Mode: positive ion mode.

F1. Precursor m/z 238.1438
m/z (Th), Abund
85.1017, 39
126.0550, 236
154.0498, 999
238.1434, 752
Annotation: Ion C13H20NO3+, likely [M+H]+ of C13H19NO3; structure open. Observed at 386 s.

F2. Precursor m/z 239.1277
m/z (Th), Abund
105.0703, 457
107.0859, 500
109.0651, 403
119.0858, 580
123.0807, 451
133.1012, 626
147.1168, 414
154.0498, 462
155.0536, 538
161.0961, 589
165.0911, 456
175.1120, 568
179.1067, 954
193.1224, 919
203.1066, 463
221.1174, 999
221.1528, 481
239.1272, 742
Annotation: Composition C13H19O4+; not identified further. Observed at 388 s.

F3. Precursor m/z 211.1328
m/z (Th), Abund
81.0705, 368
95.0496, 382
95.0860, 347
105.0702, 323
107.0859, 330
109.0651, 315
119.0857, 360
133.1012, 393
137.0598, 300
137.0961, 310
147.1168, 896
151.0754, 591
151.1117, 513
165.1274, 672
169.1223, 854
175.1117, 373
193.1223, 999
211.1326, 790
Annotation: Ion C12H19O3+, likely [M+H]+ of C12H18O3; structure open. Observed at 388 s.

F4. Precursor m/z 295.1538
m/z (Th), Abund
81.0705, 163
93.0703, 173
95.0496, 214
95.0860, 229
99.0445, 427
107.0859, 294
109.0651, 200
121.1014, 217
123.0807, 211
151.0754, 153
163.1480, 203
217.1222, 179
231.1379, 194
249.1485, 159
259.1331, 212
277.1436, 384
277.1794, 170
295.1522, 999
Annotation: No confident match or formula. Observed at 390 s.

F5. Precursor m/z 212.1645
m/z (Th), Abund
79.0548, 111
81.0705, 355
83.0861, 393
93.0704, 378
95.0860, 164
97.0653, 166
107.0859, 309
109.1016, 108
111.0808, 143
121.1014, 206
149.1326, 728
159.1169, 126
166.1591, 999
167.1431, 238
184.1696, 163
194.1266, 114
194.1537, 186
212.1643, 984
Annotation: Composition C12H22NO2+; not identified further. Observed at 391 s.

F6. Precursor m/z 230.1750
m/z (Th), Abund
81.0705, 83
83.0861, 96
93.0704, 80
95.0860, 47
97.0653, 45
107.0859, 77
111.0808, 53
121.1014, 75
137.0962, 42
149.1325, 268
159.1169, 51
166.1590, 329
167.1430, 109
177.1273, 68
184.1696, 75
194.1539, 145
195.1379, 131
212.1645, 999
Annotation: Ion C12H24NO3+, likely [M+H]+ of C12H23NO3; structure open. Observed at 393 s.
Structure candidates for C12H23NO3 [M+H]+, most likely first: 12-amino-12-oxododecanoic acid, NC(=O)CCCCCCCCCCC(=O)O (in silico), p=0.21; none of these, p=0.79

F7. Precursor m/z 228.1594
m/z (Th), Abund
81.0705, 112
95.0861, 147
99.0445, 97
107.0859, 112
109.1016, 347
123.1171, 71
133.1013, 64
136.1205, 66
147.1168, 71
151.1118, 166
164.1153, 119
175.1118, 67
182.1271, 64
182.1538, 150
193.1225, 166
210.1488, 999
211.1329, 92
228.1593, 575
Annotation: Composition C12H22NO3+; not identified further. Observed at 394 s.

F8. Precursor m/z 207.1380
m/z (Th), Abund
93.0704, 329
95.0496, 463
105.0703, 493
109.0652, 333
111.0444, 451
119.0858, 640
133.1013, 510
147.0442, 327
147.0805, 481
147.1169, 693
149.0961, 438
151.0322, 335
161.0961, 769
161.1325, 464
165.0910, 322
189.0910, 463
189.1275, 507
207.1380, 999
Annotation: Composition C13H19O2+; not identified further. Observed at 394 s.

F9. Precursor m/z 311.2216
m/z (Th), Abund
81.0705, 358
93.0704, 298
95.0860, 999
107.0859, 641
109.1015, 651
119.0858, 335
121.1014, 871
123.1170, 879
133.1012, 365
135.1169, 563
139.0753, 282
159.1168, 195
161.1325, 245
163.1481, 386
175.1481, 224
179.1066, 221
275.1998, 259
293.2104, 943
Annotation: Composition C18H31O4+; not identified further. Observed at 395 s.

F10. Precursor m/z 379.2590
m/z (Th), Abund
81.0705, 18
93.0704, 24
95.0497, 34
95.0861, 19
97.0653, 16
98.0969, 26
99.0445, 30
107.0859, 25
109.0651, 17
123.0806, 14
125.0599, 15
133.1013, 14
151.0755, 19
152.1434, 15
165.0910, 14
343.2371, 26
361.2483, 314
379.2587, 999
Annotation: Composition C21H35N2O4+; not identified further. Observed at 395 s.

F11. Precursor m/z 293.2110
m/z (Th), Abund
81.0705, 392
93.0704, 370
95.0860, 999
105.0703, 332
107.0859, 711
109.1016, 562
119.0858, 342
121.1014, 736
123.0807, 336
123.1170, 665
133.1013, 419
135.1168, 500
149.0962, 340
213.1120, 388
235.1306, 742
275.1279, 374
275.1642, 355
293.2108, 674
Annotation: Composition C18H29O3+; not identified further. Co-elutes with F9, which gives this ion as a fragment: possibly formed in the source. Observed at 395 s.

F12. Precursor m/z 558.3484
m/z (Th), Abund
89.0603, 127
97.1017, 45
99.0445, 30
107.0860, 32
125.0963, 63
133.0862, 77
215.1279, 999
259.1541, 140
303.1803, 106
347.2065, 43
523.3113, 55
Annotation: Ion C25H52NO12+, likely [M+NH4]+ of C25H48O12; structure open. Observed at 400 s.
Structure candidates for C25H48O12 [M+NH4]+, most likely first: O=C(O)CCCCCCCC(=O)OCCOCCOCCOCCOCCOCCOCCOCCO (in silico), p=0.13; O=C(CCCCCCCC(=O)OCCOCCOCCOCCO)OCCOCCOCCOCCO (in silico), p=0.09; none of these, p=0.78

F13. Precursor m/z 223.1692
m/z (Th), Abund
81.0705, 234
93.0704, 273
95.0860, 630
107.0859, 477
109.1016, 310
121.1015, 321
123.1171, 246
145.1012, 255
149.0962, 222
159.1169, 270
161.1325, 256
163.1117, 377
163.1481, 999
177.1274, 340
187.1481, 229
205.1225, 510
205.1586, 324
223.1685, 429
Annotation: Composition C14H23O2+; not identified further. Observed at 401 s.

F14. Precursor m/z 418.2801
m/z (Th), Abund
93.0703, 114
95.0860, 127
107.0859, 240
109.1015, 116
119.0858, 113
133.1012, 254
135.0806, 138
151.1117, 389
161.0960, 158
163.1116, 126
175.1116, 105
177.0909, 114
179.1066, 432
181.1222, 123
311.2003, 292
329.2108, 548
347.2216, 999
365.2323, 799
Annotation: Ion C21H40NO7+, likely [M+NH4]+ of C21H36O7; structure open. Observed at 401 s.

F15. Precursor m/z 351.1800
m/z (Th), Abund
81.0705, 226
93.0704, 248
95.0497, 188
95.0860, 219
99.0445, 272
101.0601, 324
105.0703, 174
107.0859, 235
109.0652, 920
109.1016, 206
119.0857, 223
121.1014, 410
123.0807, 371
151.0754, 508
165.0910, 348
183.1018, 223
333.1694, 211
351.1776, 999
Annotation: Not annotated. Observed at 401 s.

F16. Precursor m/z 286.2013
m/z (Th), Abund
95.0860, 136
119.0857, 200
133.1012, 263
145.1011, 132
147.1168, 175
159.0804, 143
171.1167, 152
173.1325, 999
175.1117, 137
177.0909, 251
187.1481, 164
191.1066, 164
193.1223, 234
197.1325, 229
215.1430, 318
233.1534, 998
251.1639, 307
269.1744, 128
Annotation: Composition C15H28NO4+; not identified further. Observed at 402 s.

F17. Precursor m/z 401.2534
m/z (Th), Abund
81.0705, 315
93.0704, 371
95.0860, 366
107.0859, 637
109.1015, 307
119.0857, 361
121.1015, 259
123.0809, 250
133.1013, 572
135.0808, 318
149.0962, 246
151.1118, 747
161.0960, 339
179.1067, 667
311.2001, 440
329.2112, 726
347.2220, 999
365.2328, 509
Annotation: Ion C21H37O7+, likely [M+H]+ of C21H36O7; structure open. Observed at 403 s.

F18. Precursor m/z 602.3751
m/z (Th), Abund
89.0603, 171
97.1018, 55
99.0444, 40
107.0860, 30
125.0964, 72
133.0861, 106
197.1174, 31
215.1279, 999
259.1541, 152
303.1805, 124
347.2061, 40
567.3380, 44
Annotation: Ion C27H56NO13+, likely [M+NH4]+ of C27H52O13; structure open. Observed at 405 s.
Structure candidates for C27H52O13 [M+NH4]+, most likely first: O=C(O)CCCCCCCC(=O)OCCOCCOCCOCCOCCOCCOCCOCCOCCO (in silico), p=0.15; O=C(CCCCCCCC(=O)OCCOCCOCCOCCOCCO)OCCOCCOCCOCCO (in silico), p=0.07; none of these, p=0.78

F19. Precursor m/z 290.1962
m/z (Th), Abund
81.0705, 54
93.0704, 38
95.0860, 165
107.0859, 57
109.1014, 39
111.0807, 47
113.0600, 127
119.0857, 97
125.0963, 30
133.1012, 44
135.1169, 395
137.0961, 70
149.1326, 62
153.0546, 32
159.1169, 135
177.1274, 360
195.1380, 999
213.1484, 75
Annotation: Composition C14H28NO5+; not identified further. Observed at 408 s.

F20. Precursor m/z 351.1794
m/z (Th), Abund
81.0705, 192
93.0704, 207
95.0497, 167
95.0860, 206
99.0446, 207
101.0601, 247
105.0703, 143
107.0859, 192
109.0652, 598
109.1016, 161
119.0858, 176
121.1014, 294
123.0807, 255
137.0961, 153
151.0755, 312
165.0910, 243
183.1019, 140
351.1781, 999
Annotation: Unassigned. Observed at 408 s.

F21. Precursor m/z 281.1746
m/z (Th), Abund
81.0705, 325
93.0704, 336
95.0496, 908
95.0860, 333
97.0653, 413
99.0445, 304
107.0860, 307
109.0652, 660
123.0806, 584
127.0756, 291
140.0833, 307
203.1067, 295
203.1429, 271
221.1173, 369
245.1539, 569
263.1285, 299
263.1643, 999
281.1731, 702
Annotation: No annotation. Observed at 410 s.

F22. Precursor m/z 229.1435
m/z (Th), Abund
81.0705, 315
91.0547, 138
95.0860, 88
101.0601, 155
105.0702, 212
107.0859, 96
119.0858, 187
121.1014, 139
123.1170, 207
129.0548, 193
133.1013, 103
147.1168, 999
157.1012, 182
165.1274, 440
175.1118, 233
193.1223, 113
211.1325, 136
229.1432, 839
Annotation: Tentative: FA 12:2;O2 (C12H20O4, [M+H]+). Observed at 410 s.

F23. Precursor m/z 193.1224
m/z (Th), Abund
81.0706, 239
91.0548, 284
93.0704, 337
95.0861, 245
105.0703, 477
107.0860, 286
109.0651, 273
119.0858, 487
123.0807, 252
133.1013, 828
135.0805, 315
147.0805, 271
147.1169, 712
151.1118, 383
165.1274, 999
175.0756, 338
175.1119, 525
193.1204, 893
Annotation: Not annotated. Observed at 412 s.

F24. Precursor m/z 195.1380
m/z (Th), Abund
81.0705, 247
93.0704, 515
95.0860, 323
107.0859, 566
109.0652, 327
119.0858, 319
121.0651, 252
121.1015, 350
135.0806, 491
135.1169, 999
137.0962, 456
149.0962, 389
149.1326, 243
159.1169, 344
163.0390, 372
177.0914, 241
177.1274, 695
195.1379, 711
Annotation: Composition C12H19O2+; not identified further. Possibly formed in the source. Observed at 412 s.

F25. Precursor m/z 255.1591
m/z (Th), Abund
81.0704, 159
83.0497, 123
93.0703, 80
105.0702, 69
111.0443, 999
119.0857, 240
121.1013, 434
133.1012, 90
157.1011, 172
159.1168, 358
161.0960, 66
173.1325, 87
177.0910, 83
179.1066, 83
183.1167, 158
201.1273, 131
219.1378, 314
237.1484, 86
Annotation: Ion C14H23O4+, likely [M+H]+ of C14H22O4; structure open. Observed at 415 s.

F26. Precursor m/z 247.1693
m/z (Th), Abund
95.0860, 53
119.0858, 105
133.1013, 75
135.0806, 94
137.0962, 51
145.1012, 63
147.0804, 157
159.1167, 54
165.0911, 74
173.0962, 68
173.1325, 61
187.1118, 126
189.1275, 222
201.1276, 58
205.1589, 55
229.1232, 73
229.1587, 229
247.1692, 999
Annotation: Composition C16H23O2+; not identified further. Observed at 417 s.

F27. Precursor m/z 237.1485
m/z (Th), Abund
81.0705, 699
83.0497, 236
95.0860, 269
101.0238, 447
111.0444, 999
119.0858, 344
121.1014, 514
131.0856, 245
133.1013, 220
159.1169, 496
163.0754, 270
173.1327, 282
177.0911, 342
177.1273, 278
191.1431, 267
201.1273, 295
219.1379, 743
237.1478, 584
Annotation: Composition C14H21O3+; not identified further. Observed at 417 s.

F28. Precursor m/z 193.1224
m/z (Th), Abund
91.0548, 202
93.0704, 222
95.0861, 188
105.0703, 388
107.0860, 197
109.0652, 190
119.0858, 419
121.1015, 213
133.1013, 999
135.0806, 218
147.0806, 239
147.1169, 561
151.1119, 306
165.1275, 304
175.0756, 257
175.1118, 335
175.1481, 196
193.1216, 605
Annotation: Composition C12H17O2+; not identified further. Observed at 418 s.

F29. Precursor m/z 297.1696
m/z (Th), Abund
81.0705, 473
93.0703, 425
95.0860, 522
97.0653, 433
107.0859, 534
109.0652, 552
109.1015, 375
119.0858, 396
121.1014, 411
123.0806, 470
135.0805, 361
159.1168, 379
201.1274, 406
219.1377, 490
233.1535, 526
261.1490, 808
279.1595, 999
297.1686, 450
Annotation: Composition C16H25O5+; not identified further. Observed at 419 s.

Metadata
Species named by the depositors: Lingulodinium
Mass spectrometer: Q Exactive
Method: positive mode
Setting: coastal pier, red tide bloom
Material: sea spray aerosol (PPL extracted)
Title: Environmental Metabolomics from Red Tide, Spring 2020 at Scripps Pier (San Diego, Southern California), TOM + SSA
